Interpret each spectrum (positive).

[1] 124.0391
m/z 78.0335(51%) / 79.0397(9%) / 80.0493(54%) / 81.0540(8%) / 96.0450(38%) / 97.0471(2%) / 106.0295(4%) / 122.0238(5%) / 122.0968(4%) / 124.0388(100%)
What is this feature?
Ion formula probably C6H6NO2+. May be an in-source fragment. Confidence 0.76. Retention time: 16 s.
Peak formulas, by exact mass: 78.0335 C5H4N+ loss of CH2O2 | 80.0493 C5H6N+ loss of CO2 | 96.0450 C5H6NO+ loss of CO | 106.0295 C6H4NO+ loss of H2O | 124.0388 precursor

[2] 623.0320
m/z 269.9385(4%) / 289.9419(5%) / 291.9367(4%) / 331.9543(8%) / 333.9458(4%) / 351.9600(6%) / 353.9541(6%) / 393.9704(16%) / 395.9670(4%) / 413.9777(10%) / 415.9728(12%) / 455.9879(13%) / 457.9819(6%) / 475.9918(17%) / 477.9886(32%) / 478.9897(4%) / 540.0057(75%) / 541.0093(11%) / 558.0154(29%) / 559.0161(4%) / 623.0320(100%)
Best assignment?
Unknown. Retention time: 78 s.

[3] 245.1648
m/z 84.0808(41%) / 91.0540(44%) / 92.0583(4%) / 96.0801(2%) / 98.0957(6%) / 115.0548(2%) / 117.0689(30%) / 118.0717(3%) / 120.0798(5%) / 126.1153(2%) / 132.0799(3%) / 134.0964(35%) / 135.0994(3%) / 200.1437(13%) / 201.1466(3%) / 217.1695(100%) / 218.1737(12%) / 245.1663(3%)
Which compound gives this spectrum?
Ion C15H21N2O+, likely [M+H]+ of C15H20N2O; structure open. Confidence 0.97. Retention time: 132 s.
Peak formulas, by exact mass: 84.0808 C5H10N+ loss of C10H11NO | 91.0540 C7H7+ loss of C8H14N2O | 98.0957 C6H12N+ loss of C9H9NO | 117.0689 C9H9+ loss of C6H12N2O | 120.0798 C8H10N+ loss of C7H11NO | 134.0964 C9H12N+ loss of C6H9NO | 200.1437 C14H18N+ loss of CH3NO | 217.1695 C14H21N2+ loss of CO | 245.1663 precursor
Chance of each structure for C15H20N2O [M+H]+: 36% Verruculotoxin, OC1=NC(Cc2ccccc2)CN2CCCCC12 | 64% other

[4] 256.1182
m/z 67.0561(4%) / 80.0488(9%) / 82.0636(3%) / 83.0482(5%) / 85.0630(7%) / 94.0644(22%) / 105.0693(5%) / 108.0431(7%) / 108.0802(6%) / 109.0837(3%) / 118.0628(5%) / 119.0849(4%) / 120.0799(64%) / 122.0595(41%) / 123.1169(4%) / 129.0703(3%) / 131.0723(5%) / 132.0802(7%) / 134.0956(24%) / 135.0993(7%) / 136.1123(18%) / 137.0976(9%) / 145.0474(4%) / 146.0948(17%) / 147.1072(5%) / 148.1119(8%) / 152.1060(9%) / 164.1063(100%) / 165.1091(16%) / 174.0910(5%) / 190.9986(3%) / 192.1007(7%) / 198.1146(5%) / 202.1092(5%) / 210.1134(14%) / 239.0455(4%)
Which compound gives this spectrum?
Ion C12H18NO5+, likely [M+H]+ of C12H17NO5; structure open. Confidence 0.92. Retention time: 150 s.
Peak formulas, by exact mass: 80.0488 C5H6N+ loss of C7H12O5 | 83.0482 C5H7O+ loss of C7H11NO4 | 94.0644 C6H8N+ loss of C6H10O5 | 105.0693 C8H9+ loss of C4H9NO5 | 108.0802 C7H10N+ loss of C5H8O5 | 119.0849 C9H11+ loss of C3H7NO5 | 120.0799 C8H10N+ loss of C4H8O5 | 122.0595 C7H8NO+ loss of C5H10O4 | 132.0802 C9H10N+ loss of C3H8O5 | 134.0956 C9H12N+ loss of C3H6O5 | 136.1123 C9H14N+ loss of C3H4O5 | 148.1119 C10H14N+ loss of C2H4O5 | 152.1060 C9H14NO+ loss of C3H4O4 | 164.1063 C10H14NO+ loss of C2H4O4 | 174.0910 C11H12NO+ loss of CH6O4 | 192.1007 C11H14NO2+ loss of CH2O2 + H2O

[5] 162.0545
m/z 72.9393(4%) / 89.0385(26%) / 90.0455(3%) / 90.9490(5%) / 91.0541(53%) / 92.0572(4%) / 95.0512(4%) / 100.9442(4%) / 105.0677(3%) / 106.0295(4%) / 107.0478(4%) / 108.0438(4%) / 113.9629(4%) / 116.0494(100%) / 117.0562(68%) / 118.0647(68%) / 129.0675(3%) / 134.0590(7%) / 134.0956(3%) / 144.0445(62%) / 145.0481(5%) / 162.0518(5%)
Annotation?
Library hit: Indole-3-carboxylic acid; C9H7NO2; [M+H]+; O=C(O)c1c[nH]c2ccccc12. Compound class: Organoheterocyclic compounds > Indoles and derivatives. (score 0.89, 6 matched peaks). Retention time: 174 s.
Peak formulas, by exact mass: 89.0385 C7H5+ loss of C2H3NO2 | 91.0541 C7H7+ loss of C2HNO2 | 116.0494 C8H6N+ loss of CH2O2 | 117.0562 C8H7N+• | 118.0647 C8H8N+ loss of CO2 | 144.0445 C9H6NO+ loss of H2O

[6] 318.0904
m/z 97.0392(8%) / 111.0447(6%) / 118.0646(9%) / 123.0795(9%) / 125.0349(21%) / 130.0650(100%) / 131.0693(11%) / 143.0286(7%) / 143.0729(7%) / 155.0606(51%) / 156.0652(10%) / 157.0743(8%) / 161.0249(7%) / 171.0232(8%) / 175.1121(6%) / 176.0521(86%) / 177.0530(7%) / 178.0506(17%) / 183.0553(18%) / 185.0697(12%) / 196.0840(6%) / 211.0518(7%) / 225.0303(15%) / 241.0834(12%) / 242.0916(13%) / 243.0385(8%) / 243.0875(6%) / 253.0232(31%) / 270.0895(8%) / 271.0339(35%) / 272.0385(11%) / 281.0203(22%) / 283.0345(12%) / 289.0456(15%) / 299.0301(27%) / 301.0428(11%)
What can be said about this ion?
Ion C15H16N3O3S+, likely [M+H]+ of C15H15N3O3S; structure open. Confidence 0.93. Retention time: 183 s.
Peak formulas, by exact mass: 97.0392 C4H5N2O+ | 111.0447 C6H7O2+ | 118.0646 C8H8N+ | 125.0349 C5H5N2O2+ loss of C10H11NOS | 130.0650 C9H8N+ loss of C6H8N2O3S | 155.0606 C10H7N2+ loss of C5H9NO3S | 175.1121 C12H15O+ loss of C3HN3O2S | 176.0521 C10H10NS+ loss of C5H6N2O3 | 183.0553 C11H7N2O+ loss of C4H9NO2S | 185.0697 C11H9N2O+ loss of C4H7NO2S | 241.0834 C13H11N3O2+• | 242.0916 C13H12N3O2+ loss of C2H4OS

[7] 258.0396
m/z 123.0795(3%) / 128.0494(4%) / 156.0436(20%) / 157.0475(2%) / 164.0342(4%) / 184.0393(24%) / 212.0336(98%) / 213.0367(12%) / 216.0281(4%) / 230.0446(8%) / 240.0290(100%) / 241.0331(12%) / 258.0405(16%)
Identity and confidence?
Ion C13H8NO5+, likely [M+H]+ of C13H7NO5; structure open. Confidence 0.89. Retention time: 185 s.
Peak formulas, by exact mass: 156.0436 C10H6NO+ loss of C3H2O4 | 184.0393 C11H6NO2+ loss of C2H2O3 | 216.0281 C11H6NO4+ loss of C2H2O | 230.0446 C12H8NO4+ loss of CO | 258.0405 precursor
Chance of each structure for C13H7NO5 [M+H]+: 13% 2,5-dioxo-10H-pyrano[2,3-b]quinoline-3-carboxylic acid, O=C(O)c1cc2c(=O)c3ccccc3[nH]c2oc1=O | 4% 2,5-dioxo-1H-chromeno[2,3-b]pyridine-3-carboxylic acid, O=C(O)c1cc2c(=O)c3ccccc3oc2[nH]c1=O | 4% 4,5-dioxo-1H-chromeno[4,3-b]pyridine-3-carboxylic acid, O=C(O)c1c[nH]c2c(c(=O)oc3ccccc32)c1=O | 79% other

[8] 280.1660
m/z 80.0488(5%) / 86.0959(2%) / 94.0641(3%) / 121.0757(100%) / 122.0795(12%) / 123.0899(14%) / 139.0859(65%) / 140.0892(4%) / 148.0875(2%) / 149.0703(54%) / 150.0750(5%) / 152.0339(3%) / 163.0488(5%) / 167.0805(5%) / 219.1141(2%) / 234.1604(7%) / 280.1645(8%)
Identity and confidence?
Ion C14H22N3O3+, likely [M+H]+ of C14H21N3O3; structure open. Confidence 0.99. Retention time: 187 s.
Peak formulas, by exact mass: 80.0488 C5H6N+ | 121.0757 C7H9N2+ loss of C7H13NO3 | 139.0859 C7H11N2O+ loss of C7H11NO2 | 149.0703 C8H9N2O+ loss of C6H13NO2 | 167.0805 C8H11N2O2+ loss of C6H11NO | 234.1604 C13H20N3O+ loss of CH2O2 | 280.1645 precursor
Chance of each structure for C14H21N3O3 [M+H]+: 7% Cc1nc(C)c(C(=O)NC(CC(C)C)C(=O)O)nc1C | 4% CCC(C)C(NC(=O)c1nc(C)c(C)nc1C)C(=O)O | 89% other

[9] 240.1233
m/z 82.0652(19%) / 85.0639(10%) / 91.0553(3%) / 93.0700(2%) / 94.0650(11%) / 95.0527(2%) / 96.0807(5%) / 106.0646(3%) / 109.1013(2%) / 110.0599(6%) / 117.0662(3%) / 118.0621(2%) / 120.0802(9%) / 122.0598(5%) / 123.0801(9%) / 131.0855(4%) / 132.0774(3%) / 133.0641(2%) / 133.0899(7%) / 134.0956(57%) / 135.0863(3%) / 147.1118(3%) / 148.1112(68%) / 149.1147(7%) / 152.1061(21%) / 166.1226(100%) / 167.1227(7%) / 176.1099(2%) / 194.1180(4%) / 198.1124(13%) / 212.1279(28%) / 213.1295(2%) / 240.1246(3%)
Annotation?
Ion C12H18NO4+, likely [M+H]+ of C12H17NO4; structure open. Confidence 0.86. Retention time: 189 s.
Peak formulas, by exact mass: 82.0652 C5H8N+ loss of C7H10O4 | 85.0639 C5H9O+ loss of C7H9NO3 | 94.0650 C6H8N+ loss of C6H10O4 | 96.0807 C6H10N+ loss of C6H8O4 | 110.0599 C6H8NO+ loss of C6H10O3 | 120.0802 C8H10N+ loss of C4H8O4 | 122.0598 C7H8NO+ loss of C5H10O3 | 134.0956 C9H12N+ loss of C3H6O4 | 148.1112 C10H14N+ loss of C2H4O4 | 152.1061 C9H14NO+ loss of C3H4O3 | 166.1226 C10H16NO+ loss of C2H2O3 | 198.1124 C10H16NO3+ loss of C2H2O | 212.1279 C11H18NO3+ loss of CO | 240.1246 precursor

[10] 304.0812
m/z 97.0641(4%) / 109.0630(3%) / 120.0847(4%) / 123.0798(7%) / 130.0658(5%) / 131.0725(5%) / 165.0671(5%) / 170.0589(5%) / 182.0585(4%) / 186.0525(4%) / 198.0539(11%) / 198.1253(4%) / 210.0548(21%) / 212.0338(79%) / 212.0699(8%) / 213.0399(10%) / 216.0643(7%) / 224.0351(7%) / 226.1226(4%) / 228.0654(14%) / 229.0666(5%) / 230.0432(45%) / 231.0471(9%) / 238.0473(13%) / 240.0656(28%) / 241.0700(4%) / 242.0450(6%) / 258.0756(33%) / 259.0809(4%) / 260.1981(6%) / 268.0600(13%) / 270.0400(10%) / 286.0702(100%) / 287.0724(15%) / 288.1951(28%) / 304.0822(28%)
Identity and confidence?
Ion C15H14NO6+, likely [M+H]+ of C15H13NO6; structure open. Confidence 0.95. Retention time: 191 s.
Peak formulas, by exact mass: 97.0641 C6H9O+ | 170.0589 C11H8NO+ loss of C4H6O5 | 198.0539 C12H8NO2+ loss of C3H6O4 | 210.0548 C13H8NO2+ loss of C2H6O4 | 212.0699 C13H10NO2+ loss of C2H4O4 | 216.0643 C12H10NO3+ loss of C3H4O3 | 228.0654 C13H10NO3+ loss of C2H4O3 | 238.0473 C11H10O6+• | 240.0656 C14H10NO3+ loss of CH2O2 + H2O | 242.0450 C13H8NO4+ loss of C2H6O2 | 258.0756 C14H12NO4+ loss of CH2O2 | 268.0600 C15H10NO4+ loss of 2 H2O | 270.0400 C14H8NO5+ loss of CH6O | 286.0702 C15H12NO5+ loss of H2O | 304.0822 precursor

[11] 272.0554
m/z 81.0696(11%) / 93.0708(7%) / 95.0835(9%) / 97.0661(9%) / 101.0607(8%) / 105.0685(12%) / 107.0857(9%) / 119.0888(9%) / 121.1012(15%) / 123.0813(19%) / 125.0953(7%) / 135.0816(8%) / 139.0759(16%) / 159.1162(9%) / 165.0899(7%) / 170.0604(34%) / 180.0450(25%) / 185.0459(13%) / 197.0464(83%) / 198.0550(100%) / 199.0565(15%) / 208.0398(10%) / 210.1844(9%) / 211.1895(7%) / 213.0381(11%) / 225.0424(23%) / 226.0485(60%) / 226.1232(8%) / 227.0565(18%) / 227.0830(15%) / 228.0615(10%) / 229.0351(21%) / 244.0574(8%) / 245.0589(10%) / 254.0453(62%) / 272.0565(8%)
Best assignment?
Ion C14H10NO5+, likely [M+H]+ of C14H9NO5; structure open. Confidence 0.92. Retention time: 200 s.
Peak formulas, by exact mass: 170.0604 C11H8NO+ loss of C3H2O4 | 185.0459 C11H7NO2+• | 197.0464 C12H7NO2+• | 198.0550 C12H8NO2+ loss of C2H2O3 | 225.0424 C13H7NO3+• | 226.0485 C13H8NO3+ loss of CH2O2 | 227.0565 C13H9NO3+• | 272.0565 precursor

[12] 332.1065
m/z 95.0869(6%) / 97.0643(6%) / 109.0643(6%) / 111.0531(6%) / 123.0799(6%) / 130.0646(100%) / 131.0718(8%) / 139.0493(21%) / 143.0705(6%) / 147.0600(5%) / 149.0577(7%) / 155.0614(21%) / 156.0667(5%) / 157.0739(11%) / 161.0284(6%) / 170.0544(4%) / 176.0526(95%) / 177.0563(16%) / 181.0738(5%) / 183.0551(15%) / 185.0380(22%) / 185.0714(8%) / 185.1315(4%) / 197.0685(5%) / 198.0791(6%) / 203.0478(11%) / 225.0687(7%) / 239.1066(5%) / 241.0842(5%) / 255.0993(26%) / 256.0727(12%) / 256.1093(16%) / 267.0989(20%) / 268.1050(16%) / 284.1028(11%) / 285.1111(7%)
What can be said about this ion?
Ion C16H18N3O3S+, likely [M+H]+ of C16H17N3O3S; structure open. Confidence 0.95. Retention time: 204 s.
Peak formulas, by exact mass: 97.0643 C6H9O+ | 109.0643 C7H9O+ | 130.0646 C9H8N+ | 139.0493 C6H7N2O2+ loss of C10H11NOS | 143.0705 C7H11O3+ loss of C9H7N3S | 176.0526 C10H10NS+ loss of C6H8N2O3 | 183.0551 C11H7N2O+ loss of C5H11NO2S | 185.0714 C11H9N2O+ loss of C5H9NO2S | 185.1315 C14H17+ loss of C2HN3O3S | 225.0687 C10H13N2O2S+ loss of C6H5NO | 255.0993 C14H13N3O2+• | 267.0989 C15H13N3O2+• | 284.1028 C15H14N3O3+ loss of CH4S
Chance of each structure for C16H17N3O3S [M+H]+: 18% CSC1(CO)C(=O)NC(=Cc2c[nH]c3ccccc23)C(=O)N1C | 82% other

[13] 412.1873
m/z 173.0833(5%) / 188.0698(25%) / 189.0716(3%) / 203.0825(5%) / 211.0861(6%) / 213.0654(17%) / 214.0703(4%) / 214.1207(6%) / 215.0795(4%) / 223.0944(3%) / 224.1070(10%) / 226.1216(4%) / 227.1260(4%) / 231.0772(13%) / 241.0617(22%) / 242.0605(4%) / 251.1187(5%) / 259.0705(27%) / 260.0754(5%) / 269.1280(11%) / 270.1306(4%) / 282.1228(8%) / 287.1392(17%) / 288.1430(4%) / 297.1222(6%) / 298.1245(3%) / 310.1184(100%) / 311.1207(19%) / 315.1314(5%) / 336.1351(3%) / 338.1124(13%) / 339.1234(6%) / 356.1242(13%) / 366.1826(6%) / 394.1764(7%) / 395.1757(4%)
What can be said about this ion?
Ion C22H26N3O5+, likely [M+H]+ of C22H25N3O5; structure open. Confidence 0.99. Retention time: 204 s.
Peak formulas, by exact mass: 188.0698 C11H10NO2+ | 211.0861 C13H11N2O+ | 213.0654 C12H9N2O2+ loss of C10H17NO3 | 224.1070 C15H14NO+ loss of C7H12N2O4 | 259.0705 C13H11N2O4+ loss of C9H15NO | 269.1280 C16H17N2O2+ loss of C6H9NO3 | 282.1228 C16H16N3O2+ loss of C6H10O3 | 287.1392 C16H19N2O3+ loss of C6H7NO2 | 297.1222 C17H17N2O3+ loss of C5H9NO2 | 310.1184 C17H16N3O3+ loss of C5H10O2 | 338.1124 C18H16N3O4+ loss of C4H10O | 356.1242 C18H18N3O5+ loss of C4H8 | 394.1764 C22H24N3O4+ loss of H2O
Chance of each structure: 23% 12,13-dihydroxyfumitremorgin C, COc1ccc2c3c([nH]c2c1)C(C=C(C)C)N1C(=O)C2CCCN2C(=O)C1(O)C3O as [M+H]+ | 4% 12beta-hydroxyverruculogen TR-2, COc1ccc2c3c([nH]c2c1)C(CC(C)(C)O)N1C(=O)C2CCCN2C(=O)C1(O)C3O as [M+H-H2O]+ | 3% COc1ccc2c3c([nH]c2c1)C(CC(C)(C)O)N1C(=O)C2CCCN2C(=O)C1=C3O as [M+H]+ (in silico) | 70% other

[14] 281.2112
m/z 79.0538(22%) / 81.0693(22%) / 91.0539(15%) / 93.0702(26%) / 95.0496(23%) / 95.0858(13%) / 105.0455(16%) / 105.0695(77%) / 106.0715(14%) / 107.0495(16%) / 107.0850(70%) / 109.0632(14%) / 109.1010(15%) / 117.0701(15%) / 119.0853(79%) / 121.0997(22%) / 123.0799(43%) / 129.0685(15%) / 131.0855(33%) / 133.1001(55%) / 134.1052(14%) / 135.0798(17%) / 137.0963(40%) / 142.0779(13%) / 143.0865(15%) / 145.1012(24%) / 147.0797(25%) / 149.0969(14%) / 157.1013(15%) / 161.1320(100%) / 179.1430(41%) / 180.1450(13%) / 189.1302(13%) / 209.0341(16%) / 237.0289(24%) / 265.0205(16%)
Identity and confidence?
Ion C17H29O3+, likely [M+H]+ of C17H28O3; structure open. Confidence 0.87. Retention time: 210 s.
Peak formulas, by exact mass: 79.0538 C6H7+ | 81.0693 C6H9+ | 91.0539 C7H7+ loss of C10H22O3 | 93.0702 C7H9+ loss of C10H20O3 | 95.0496 C6H7O+ loss of C11H22O2 | 95.0858 C7H11+ loss of C10H18O3 | 105.0695 C8H9+ loss of C9H20O3 | 107.0495 C7H7O+ loss of C10H22O2 | 107.0850 C8H11+ loss of C9H18O3 | 109.1010 C8H13+ loss of C9H16O3 | 117.0701 C9H9+ loss of C8H20O3 | 119.0853 C9H11+ loss of C8H18O3 | 131.0855 C10H11+ loss of C7H18O3 | 133.1001 C10H13+ loss of C7H16O3 | 135.0798 C9H11O+ loss of C8H18O2 | 137.0963 C9H13O+ loss of C8H16O2 | 142.0779 C11H10+• | 145.1012 C11H13+ loss of C6H16O3 | 147.0797 C10H11O+ loss of C7H18O2 | 161.1320 C12H17+ loss of C5H12O3 | 179.1430 C12H19O+ loss of C5H10O2

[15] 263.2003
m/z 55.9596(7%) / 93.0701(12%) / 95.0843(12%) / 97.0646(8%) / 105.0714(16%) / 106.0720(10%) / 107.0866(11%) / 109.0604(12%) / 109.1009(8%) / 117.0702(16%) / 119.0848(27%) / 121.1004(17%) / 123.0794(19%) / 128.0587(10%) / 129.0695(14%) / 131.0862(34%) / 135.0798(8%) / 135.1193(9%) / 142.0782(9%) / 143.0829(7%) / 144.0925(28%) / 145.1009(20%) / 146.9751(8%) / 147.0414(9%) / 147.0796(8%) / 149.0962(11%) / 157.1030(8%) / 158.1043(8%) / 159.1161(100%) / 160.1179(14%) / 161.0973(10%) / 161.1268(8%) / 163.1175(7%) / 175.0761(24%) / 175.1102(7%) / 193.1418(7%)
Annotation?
The ion is C17H27O2+. Confidence 0.99. Retention time: 211 s.
Peak formulas, by exact mass: 93.0701 C7H9+ loss of C10H18O2 | 97.0646 C6H9O+ loss of C11H18O | 109.1009 C8H13+ loss of C9H14O2 | 117.0702 C9H9+ loss of C8H18O2 | 119.0848 C9H11+ loss of C8H16O2 | 121.1004 C9H13+ loss of C8H14O2 | 129.0695 C10H9+ loss of C7H18O2 | 131.0862 C10H11+ loss of C7H16O2 | 135.0798 C9H11O+ loss of C8H16O | 144.0925 C11H12+• | 145.1009 C11H13+ loss of C6H14O2 | 147.0796 C10H11O+ loss of C7H16O | 149.0962 C10H13O+ loss of C7H14O | 159.1161 C12H15+ loss of C5H12O2

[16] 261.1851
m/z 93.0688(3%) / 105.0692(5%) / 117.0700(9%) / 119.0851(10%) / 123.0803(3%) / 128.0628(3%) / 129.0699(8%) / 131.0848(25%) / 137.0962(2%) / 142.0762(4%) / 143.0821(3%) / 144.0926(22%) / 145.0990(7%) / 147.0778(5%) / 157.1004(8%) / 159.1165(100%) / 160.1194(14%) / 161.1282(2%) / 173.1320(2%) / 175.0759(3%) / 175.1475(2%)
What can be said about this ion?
The ion is C17H25O2+. Confidence 1.00. Retention time: 214 s.
Peak formulas, by exact mass: 105.0692 C8H9+ loss of C9H16O2 | 117.0700 C9H9+ loss of C8H16O2 | 119.0851 C9H11+ loss of C8H14O2 | 129.0699 C10H9+ loss of C7H16O2 | 131.0848 C10H11+ loss of C7H14O2 | 144.0926 C11H12+• | 157.1004 C12H13+ loss of C5H12O2 | 159.1165 C12H15+ loss of C5H10O2

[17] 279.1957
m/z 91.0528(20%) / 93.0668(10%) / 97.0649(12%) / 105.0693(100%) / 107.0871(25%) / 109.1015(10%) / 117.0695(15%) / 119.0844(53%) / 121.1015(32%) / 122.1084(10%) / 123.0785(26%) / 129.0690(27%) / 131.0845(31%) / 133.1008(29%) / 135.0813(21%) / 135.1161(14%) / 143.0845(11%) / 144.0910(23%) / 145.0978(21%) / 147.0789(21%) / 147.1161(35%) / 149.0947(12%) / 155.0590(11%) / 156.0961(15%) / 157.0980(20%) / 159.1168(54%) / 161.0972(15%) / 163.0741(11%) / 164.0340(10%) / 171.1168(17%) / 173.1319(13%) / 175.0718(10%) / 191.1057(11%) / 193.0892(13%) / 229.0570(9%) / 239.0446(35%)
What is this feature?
The ion is C17H27O3+. Confidence 1.00. Retention time: 214 s.
Peak formulas, by exact mass: 97.0649 C6H9O+ loss of C11H18O2 | 105.0693 C8H9+ loss of C9H18O3 | 109.1015 C8H13+ loss of C9H14O3 | 117.0695 C9H9+ loss of C8H18O3 | 119.0844 C9H11+ loss of C8H16O3 | 121.1015 C9H13+ loss of C8H14O3 | 129.0690 C10H9+ loss of C7H18O3 | 131.0845 C10H11+ loss of C7H16O3 | 133.1008 C10H13+ loss of C7H14O3 | 135.1161 C10H15+ loss of C7H12O3 | 143.0845 C11H11+ loss of C6H16O3 | 147.1161 C11H15+ loss of C6H12O3 | 159.1168 C12H15+ loss of C5H12O3 | 163.0741 C10H11O2+ loss of C7H16O | 173.1319 C13H17+ loss of C4H10O3 | 191.1057 C12H15O2+ loss of C5H12O

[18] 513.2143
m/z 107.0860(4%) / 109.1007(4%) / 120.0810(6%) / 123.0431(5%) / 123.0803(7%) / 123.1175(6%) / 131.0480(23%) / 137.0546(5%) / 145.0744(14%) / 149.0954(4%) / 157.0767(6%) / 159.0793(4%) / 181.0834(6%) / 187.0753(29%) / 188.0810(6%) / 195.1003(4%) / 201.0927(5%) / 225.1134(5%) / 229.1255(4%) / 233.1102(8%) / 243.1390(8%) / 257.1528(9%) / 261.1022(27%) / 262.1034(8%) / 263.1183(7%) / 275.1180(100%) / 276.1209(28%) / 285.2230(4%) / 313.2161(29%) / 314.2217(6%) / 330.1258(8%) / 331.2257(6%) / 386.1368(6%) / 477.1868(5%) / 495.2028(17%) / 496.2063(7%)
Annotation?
Ion C29H29N4O5+, likely [M+H]+ of C29H28N4O5; structure open. Likely class: Carboxylic acids and derivatives. Confidence 0.91. Retention time: 223 s.
Peak formulas, by exact mass: 107.0860 C8H11+ | 109.1007 C8H13+ | 120.0810 C8H10N+ | 123.1175 C9H15+ | 131.0480 C9H7O+ | 137.0546 C3H9N2O4+ | 149.0954 C10H13O+ | 157.0767 C10H9N2+ | 159.0793 C11H11O+ | 187.0753 C12H11O2+ | 195.1003 C11H15O3+ | 225.1134 C13H13N4+ | 257.1528 C17H21O2+ | 261.1022 C17H13N2O+ | 263.1183 C17H15N2O+ | 275.1180 C18H15N2O+ | 495.2028 C29H27N4O4+ loss of H2O

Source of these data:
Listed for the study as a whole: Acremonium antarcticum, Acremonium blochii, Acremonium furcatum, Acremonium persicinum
Acquired on: impact HD
Preparation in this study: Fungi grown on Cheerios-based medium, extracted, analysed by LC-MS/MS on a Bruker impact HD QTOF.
Medium: Cheerios-based medium
Method: LC-MS/MS, Bruker impact HD
Project: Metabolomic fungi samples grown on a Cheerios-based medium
